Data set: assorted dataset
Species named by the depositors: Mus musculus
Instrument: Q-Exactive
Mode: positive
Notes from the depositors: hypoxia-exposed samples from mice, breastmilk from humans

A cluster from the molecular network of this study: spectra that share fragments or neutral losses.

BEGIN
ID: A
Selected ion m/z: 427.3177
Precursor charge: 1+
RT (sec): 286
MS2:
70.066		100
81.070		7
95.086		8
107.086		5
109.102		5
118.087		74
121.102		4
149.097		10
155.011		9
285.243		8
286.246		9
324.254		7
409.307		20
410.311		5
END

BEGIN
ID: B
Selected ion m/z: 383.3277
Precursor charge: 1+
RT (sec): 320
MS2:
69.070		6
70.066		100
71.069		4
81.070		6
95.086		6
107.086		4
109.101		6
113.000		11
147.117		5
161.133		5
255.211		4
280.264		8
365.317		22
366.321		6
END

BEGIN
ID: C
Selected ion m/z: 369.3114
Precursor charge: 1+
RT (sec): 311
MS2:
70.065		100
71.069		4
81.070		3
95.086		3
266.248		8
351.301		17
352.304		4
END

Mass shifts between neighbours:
B - C: 14.016 (+CH2)
A - B: 43.990 (+CO2)

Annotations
C: Assigned ions: 95.086 C7H11+, 81.070 C6H9+, 70.065 C4H8N+. Level 3: C21H40N2O3 | [M+H]+ | FA 16:1 amide of ornithine or isomer. Compound class: N-acyl amide.
B: analog of C with +CH2: C22H42N2O3 as [M+H]+ (level 3). Suggests one more CH2 (methylated form or homolog).
A: Fragment formulas: 409.307 C23H41N2O4+, 118.087 C5H12NO2+, 70.066 C4H8N+. Formula only (level 4): C23H42N2O5, [M+H]+.
